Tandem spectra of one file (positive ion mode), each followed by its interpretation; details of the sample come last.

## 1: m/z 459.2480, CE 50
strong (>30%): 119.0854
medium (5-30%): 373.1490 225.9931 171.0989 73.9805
Not annotated. Observed at 0.8 min.

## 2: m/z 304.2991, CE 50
strong (>30%): 91.0541 [C7H7+] 304.2995 [C21H38N+ (precursor)] 58.0650 [C3H8N+]
medium (5-30%): 212.2369 [C14H30N+]
The ion is C21H38N+. Observed at 0.8 min.

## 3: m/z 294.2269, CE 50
strong (>30%): 59.0493 [C3H7O+] 57.0700 [C4H9+] 171.1375 217.2724
The ion is C14H32NO5+. Observed at 0.8 min.

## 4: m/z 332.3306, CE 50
strong (>30%): 91.0541 [C7H7+] 332.3309 [C23H42N+ (precursor)] 58.0651 [C3H8N+]
medium (5-30%): 240.2684 [C16H34N+]
Benzyl-dimethyl-tetradecylammonium, CCCCCCCCCCCCCC[N+](C)(C)Cc1ccccc1 or a close isomer (C23H42N, [M]+). Observed at 0.9 min.
Ranked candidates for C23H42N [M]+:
Benzyl-dimethyl-tetradecylammonium, CCCCCCCCCCCCCC[N+](C)(C)Cc1ccccc1, p=0.97
none of these, p=0.03

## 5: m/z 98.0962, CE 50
strong (>30%): 57.0698 [C4H9+]
weak (<5%): 41.0385
The ion is C6H12N+. Observed at 0.9 min.

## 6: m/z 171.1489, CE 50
strong (>30%): 72.0441 [C3H6NO+] 46.0651 [C2H8N+] 171.1499 [C9H19N2O+ (precursor)] 89.0711 [C3H9N2O+] 55.0541 [C4H7+]
medium (5-30%): 83.0855 [C6H11+ from *C1CCCCC1] 57.0698 [C4H9+] 111.0133
[M+H]+ of C9H18N2O: 3-Cyclohexyl-1,1-dimethylurea, CN(C)C(=O)NC1CCCCC1. Likely class: Organic carbonic acids and derivatives. Observed at 0.9 min.
Ranked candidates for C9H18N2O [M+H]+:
3-Cyclohexyl-1,1-dimethylurea, CN(C)C(=O)NC1CCCCC1, p=0.92
none of these, p=0.08

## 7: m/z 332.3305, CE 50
strong (>30%): 91.0541 [C7H7+] 332.3306 [C23H42N+ (precursor)] 58.0651 [C3H8N+]
medium (5-30%): 240.2686 [C16H34N+]
The ion is C23H42N+. Likely class: Benzene and substituted derivatives. Observed at 1.0 min.

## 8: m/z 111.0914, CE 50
strong (>30%): 111.0916 [C6H11N2+ (precursor)]
medium (5-30%): 70.0651 [C4H8N+]
weak (<5%): 42.0337 [C2H4N+] 91.0059 100.0112
The ion is C6H11N2+. Observed at 1.0 min.

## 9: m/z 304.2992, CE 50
strong (>30%): 91.0542 [C7H7+] 304.2988 [C21H38N+ (precursor)] 58.0651 [C3H8N+]
medium (5-30%): 212.2371 [C14H30N+]
weak (<5%): 102.0920 217.0879
Benzododecinium, CCCCCCCCCCCC[N+](C)(C)Cc1ccccc1 or a close isomer (C21H38N, [M]+). Observed at 1.0 min.
Ranked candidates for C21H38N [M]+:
Benzododecinium, CCCCCCCCCCCC[N+](C)(C)Cc1ccccc1, p=0.97
none of these, p=0.03

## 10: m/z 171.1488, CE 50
strong (>30%): 46.0651 [C2H8N+] 72.0445 [C3H6NO+] 89.0711 [C3H9N2O+] 171.1498 [C9H19N2O+ (precursor)] 55.0543 [C4H7+]
medium (5-30%): 83.0857 [C6H11+ from *C1CCCCC1]
[M+H]+ of C9H18N2O: 3-Cyclohexyl-1,1-dimethylurea, CN(C)C(=O)NC1CCCCC1. Likely class: Organic carbonic acids and derivatives. Observed at 1.0 min.
Ranked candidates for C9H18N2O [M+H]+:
3-Cyclohexyl-1,1-dimethylurea, CN(C)C(=O)NC1CCCCC1, p=0.92
none of these, p=0.08

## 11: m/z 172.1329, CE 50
strong (>30%): 67.0543 [C5H7+] 109.1009 [C8H13+] 91.9926
The ion is C9H18NO2+. Observed at 1.0 min.

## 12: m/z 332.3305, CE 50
strong (>30%): 91.0541 [C7H7+] 332.3309 [C23H42N+ (precursor)] 58.0651 [C3H8N+]
medium (5-30%): 240.2685 [C16H34N+]
Benzyl-dimethyl-tetradecylammonium, CCCCCCCCCCCCCC[N+](C)(C)Cc1ccccc1 or a close isomer (C23H42N, [M]+). Likely class: Benzene and substituted derivatives. Observed at 1.0 min.
Ranked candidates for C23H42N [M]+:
Benzyl-dimethyl-tetradecylammonium, CCCCCCCCCCCCCC[N+](C)(C)Cc1ccccc1, p=0.97
none of these, p=0.03

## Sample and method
Instrument: Thermo Orbitrap Exploris 240
Run type: blank
Data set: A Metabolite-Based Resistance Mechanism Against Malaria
